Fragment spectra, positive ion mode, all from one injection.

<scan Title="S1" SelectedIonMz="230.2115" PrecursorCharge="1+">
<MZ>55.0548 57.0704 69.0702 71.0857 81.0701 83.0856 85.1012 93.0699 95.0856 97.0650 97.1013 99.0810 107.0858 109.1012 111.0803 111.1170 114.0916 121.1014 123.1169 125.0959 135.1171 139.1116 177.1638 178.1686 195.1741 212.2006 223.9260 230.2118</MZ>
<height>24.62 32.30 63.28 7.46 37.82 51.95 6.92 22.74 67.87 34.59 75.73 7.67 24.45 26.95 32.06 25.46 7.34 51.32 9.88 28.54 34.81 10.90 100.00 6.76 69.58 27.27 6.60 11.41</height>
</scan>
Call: Assigned ions: 195.1741 C13H23O+, 177.1638 C13H21+, 97.1013 C7H13+, 95.0856 C7H11+, 83.0856 C6H11+, 69.0702 C5H9+. The ion is C13H28NO2+. Class: Fatty Acyls. It comes off at 264 s.

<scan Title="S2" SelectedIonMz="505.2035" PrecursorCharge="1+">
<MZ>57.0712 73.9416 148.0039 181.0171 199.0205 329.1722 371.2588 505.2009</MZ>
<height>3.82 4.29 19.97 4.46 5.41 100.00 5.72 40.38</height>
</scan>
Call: Likely formula C24H34O10 ([M+Na]+, ion C24H34NaO10+). It comes off at 256 s.

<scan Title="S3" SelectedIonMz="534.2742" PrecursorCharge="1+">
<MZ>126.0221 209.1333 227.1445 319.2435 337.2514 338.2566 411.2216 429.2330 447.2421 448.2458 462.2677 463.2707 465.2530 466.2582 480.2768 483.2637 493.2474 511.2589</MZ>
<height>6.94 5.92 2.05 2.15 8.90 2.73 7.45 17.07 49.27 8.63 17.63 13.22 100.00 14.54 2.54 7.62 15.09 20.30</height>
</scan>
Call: Unassigned. It comes off at 280 s.

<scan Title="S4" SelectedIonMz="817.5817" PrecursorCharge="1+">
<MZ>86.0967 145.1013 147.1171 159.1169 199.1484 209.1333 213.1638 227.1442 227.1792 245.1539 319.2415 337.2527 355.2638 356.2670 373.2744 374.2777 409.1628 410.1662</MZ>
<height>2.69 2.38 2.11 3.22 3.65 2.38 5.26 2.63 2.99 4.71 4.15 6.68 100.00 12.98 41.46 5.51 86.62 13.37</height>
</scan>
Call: The ion is C48H81O10+. Class: Steroids and steroid derivatives. It comes off at 304 s.
Chance of each structure for C24H40O5 [2M+H]+: cholic acid, CC(CCC(=O)O)C1CCC2C3C(O)CC4CC(O)CCC4(C)C3CC(O)C12C: 0.30 | avicholic acid, CC(CCC(=O)O)C1C(O)CC2C3C(O)CC4CC(O)CCC4(C)C3CCC21C: 0.06 | 1,3,12-Trihydroxycholan-24-oic acid, CC(CCC(=O)O)C1CCC2C3CCC4CC(O)CC(O)C4(C)C3CC(O)C12C: 0.05 | Cygnocholic acid, CC(CCC(=O)O)C1CC(O)C2C3C(O)CC4CC(O)CCC4(C)C3CCC12C: 0.04 | 6a,12a-Dihydroxylithocholic acid, CC(CCC(=O)O)C1CCC2C3CC(O)C4CC(O)CCC4(C)C3CC(O)C12C: 0.03 | other: 0.52

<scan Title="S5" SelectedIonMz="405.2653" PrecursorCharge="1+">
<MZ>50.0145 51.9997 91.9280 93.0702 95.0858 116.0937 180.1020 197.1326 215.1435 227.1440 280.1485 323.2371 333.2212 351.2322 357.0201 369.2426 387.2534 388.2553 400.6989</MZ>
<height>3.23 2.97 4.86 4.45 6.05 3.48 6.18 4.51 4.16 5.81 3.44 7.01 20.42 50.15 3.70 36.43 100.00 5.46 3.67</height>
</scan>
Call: Fragments: 387.2534 C24H35O4+, 369.2426 C24H33O3+, 351.2322 C24H31O2+, 333.2212 C24H29O+, 323.2371 C23H31O+, 95.0858 C7H11+. Likely formula C24H36O5 ([M+H]+, ion C24H37O5+). Class: Steroids and steroid derivatives. It comes off at 261 s.
Chance of each structure for C24H36O5 [M+H]+: 3alpha,12alpha-Dihydroxy-6-oxo-5beta-chol-7-en-24-oic Acid, CC(CCC(=O)O)C1CCC2C3=CC(=O)C4CC(O)CCC4(C)C3CC(O)C21C: 0.24 | 2beta,3beta-Dihydroxy-6-oxo-5alpha-chol-7-en-24-oic acid, CC(CCC(=O)O)C1CCC2C3=CC(=O)C4CC(O)C(O)CC4(C)C3CCC21C: 0.13 | 6,7-diketolithocholic acid, CC(CCC(=O)O)C1CCC2C3C(=O)C(=O)C4CC(O)CCC4(C)C3CCC12C: 0.11 | CC(CCC(=O)O)C1CCC2C3C(=CC(=O)C12C)C1(C)CCC(O)CC1CC3O: 0.08 | 3alpha,11-Dihydroxy-12-oxo-5beta-chol-9(11)-en-24-oic Acid, CC(CCC(=O)O)C1CCC2C3CCC4CC(O)CCC4(C)C3=C(O)C(=O)C12C: 0.06 | other: 0.38

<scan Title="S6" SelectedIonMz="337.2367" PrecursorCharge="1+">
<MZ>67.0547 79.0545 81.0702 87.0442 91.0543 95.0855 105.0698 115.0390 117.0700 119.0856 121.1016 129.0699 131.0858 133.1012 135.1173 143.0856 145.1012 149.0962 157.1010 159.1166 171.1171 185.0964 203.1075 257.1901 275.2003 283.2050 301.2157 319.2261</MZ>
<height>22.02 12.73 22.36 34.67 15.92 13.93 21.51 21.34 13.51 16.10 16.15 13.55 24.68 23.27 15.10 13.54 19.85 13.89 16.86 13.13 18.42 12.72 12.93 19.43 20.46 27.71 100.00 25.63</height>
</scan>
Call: The ion is C20H33O4+. It comes off at 264 s.
Chance of each structure: dinoprost, CCCCCC(O)C=CC1C(O)CC(O)C1CC=CCCCC(=O)O as [M+H-H2O]+: 0.30 | PGB1, CCCCCC(O)C=CC1=C(CCCCCCC(=O)O)C(=O)CC1 as [M+H]+: 0.26 | Prostaglandin F2-alpha 1,11-lactone, CCCCCC(O)C=CC1C2CC(O)C1CC=CCCCC(=O)O2 as [M+H]+: 0.04 | other: 0.40

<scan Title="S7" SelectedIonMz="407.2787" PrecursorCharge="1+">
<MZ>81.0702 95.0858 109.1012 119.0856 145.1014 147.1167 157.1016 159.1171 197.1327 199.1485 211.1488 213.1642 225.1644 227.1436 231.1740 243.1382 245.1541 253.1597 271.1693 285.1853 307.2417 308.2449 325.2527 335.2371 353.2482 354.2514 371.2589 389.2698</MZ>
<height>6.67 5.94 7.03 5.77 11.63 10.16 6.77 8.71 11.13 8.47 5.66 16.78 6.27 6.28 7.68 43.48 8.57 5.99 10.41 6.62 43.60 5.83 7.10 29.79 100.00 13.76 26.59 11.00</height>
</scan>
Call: Neutral formula C24H38O5 ([M+H]+); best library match 3-alpha-7-beta-12-keto, SMILES CC(CCC(=O)O)C1CCC2C3C(O)CC4CC(O)CCC4(C)C3CC(=O)C12C. Regioisomers cannot be ruled out by MS2. Belongs to Lipids and lipid-like molecules > Steroids and steroid derivatives. It comes off at 276 s.

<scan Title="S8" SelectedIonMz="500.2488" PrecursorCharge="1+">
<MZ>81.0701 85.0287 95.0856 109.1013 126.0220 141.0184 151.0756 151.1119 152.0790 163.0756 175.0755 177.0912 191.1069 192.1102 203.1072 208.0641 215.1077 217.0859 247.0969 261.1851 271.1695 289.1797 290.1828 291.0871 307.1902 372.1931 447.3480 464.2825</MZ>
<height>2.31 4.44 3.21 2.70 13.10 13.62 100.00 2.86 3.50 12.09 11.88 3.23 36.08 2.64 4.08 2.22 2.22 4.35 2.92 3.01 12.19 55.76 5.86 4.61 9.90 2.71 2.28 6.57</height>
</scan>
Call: Likely formula C24H34O10 ([M+NH4]+, ion C24H38NO10+). It comes off at 255 s.

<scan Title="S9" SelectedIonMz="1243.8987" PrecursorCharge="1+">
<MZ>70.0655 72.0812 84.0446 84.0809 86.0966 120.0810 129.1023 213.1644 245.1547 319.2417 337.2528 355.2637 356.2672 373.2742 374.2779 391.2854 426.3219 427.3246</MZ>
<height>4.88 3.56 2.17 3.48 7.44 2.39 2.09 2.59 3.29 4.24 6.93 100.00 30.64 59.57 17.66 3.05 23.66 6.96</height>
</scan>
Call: Unknown. It comes off at 297 s.

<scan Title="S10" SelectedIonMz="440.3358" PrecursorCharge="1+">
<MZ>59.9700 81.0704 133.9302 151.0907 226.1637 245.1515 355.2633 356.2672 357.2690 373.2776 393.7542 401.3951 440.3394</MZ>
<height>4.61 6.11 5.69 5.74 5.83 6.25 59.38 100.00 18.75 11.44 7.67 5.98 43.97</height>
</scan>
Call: Unknown. It comes off at 298 s.

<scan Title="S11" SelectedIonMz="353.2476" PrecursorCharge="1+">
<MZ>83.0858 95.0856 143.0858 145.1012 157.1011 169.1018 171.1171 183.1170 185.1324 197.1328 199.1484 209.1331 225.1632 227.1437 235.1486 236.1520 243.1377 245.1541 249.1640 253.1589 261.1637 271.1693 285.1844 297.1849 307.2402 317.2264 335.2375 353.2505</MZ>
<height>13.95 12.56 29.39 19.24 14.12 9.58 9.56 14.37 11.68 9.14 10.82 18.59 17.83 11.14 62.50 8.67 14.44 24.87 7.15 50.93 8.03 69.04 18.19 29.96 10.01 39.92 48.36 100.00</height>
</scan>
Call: Unassigned. It comes off at 277 s.

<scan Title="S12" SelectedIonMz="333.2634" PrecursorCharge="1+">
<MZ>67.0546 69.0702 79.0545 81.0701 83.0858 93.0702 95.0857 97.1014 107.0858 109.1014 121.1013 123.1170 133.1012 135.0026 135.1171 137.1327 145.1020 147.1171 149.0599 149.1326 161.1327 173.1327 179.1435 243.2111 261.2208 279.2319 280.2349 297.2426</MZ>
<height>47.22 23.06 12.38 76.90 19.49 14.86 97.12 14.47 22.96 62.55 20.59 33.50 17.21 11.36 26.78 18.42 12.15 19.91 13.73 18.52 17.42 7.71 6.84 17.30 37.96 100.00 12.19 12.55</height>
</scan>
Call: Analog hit: 13,14-dihydro Prostaglandin F1-alpha | CCCCCC(O)CCC1C(O)CC(O)C1CCCCCCC(=O)O | [M+H]+ | delta -26.0157 | -C2H2. So [M+H]+ of C18H36O5. Likely change: C2H2 fewer. The scaffold is a hypothesis. It comes off at 261 s.

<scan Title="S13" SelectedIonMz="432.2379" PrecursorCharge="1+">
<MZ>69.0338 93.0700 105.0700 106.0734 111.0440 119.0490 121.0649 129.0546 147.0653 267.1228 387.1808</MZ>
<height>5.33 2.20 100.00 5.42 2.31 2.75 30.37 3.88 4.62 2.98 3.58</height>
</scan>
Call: Fragments: 121.0649 C8H9O+, 105.0700 C8H9+, 69.0338 C4H5O+. Tentative composition C24H34NO6+. It comes off at 303 s.

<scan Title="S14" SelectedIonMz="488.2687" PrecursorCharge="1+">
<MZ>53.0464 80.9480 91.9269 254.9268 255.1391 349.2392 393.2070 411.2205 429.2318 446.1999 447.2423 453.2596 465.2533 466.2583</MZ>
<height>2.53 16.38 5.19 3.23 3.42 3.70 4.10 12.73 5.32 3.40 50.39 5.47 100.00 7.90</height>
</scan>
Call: No confident match or formula. It comes off at 311 s.

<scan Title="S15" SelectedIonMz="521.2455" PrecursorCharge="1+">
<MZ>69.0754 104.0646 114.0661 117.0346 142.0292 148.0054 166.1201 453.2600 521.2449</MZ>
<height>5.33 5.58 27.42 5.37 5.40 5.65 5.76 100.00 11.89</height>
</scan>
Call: Not annotated. It comes off at 311 s.

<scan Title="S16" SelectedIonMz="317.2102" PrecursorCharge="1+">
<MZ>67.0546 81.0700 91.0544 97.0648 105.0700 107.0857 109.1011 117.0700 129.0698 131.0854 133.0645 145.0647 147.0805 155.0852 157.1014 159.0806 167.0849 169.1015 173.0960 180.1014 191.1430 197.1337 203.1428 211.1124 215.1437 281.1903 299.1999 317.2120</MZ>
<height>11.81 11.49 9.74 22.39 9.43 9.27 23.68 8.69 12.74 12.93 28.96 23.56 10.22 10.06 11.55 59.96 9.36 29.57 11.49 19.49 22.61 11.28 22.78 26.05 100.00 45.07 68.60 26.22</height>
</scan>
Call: The ion is C20H29O3+. It comes off at 305 s.

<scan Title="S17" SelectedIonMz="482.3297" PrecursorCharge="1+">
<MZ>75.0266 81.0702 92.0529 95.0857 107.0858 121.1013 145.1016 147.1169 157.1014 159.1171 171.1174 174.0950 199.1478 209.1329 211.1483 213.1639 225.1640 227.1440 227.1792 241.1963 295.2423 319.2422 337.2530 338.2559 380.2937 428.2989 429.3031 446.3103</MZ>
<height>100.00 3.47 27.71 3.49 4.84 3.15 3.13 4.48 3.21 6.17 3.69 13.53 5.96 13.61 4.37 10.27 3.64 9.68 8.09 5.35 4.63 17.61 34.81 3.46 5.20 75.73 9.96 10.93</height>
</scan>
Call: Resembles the [M+H]+ spectrum of Met-CA (CSCCC(NC(=O)CCC(C)C1CCC2C3C(O)CC4CC(O)CCC4(C)C3CC(O)C12C)C(=O)O, m/z 540.3353); the precursor differs by -C2H2O2. That gives C27H47NO4S ([M+H]+). Treat the relationship as a lead only. It comes off at 307 s.

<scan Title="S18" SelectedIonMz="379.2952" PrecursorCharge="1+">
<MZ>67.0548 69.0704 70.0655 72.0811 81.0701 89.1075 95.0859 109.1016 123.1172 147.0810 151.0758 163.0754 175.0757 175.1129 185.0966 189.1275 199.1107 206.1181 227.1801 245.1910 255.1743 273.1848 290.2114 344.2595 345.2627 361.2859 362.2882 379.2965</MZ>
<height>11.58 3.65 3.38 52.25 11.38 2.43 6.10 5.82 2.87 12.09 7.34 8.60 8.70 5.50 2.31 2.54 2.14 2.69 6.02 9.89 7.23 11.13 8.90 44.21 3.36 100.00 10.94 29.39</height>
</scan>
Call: Likely formula C22H38N2O3 ([M+H]+, ion C22H39N2O3+). It comes off at 275 s.

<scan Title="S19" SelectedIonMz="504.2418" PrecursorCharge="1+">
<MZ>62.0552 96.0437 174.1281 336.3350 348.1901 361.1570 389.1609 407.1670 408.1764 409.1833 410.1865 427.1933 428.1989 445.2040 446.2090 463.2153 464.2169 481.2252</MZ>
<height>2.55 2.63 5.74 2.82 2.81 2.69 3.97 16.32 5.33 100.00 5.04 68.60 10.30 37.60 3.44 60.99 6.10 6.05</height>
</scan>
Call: Unknown. It comes off at 297 s.

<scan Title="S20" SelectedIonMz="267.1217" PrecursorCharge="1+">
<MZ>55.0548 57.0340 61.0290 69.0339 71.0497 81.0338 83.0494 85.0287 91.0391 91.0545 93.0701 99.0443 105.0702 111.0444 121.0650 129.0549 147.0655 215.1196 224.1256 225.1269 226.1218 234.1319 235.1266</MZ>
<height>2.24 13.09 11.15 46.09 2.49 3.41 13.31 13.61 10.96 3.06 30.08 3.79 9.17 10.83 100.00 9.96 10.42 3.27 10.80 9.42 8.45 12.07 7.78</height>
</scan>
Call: The ion is C14H19O5+. It comes off at 304 s.
Chance of each structure for C14H20O6 [M+H-H2O]+: Cc1ccc(C2OC(CO)C(O)C(C(O)CO)O2)cc1: 0.06 | Cc1ccc(C2OCC(O)C(C(O)C(O)CO)O2)cc1: 0.06 | other: 0.88

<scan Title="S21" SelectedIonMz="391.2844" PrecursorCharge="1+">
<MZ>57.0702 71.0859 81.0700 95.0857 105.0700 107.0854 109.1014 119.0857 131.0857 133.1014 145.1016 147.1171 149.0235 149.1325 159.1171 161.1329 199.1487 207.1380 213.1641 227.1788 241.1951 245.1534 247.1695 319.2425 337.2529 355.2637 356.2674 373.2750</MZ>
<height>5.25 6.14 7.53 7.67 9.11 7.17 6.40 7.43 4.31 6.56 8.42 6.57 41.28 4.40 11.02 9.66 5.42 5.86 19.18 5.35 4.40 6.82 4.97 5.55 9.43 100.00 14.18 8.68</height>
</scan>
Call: cholic acid, C24H40O5, [M+H-H2O]+, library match (level 2). SMILES CC(CCC(=O)O)C1CCC2C3C(O)CC4CC(O)CCC4(C)C3CC(O)C12C. It comes off at 305 s.

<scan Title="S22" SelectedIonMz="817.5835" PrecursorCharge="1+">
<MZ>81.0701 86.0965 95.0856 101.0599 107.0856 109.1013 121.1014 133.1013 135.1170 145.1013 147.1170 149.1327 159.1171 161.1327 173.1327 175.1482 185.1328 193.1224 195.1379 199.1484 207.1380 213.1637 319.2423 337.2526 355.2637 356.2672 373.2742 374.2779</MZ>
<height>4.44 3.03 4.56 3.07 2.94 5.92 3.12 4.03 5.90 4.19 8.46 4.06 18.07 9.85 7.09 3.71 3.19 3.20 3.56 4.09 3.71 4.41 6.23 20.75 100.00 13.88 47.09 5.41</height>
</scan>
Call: Peaks explained: 373.2742 C24H37O3+, 355.2637 C24H35O2+. The ion is C48H81O10+. Class: Steroids and steroid derivatives. It comes off at 273 s.
Chance of each structure for C24H40O5 [2M+H]+: Muricholic acid, CC(CCC(=O)O)C1CCC2C3C(O)C(O)C4CC(O)CCC4(C)C3CCC12C: 0.30 | other: 0.70
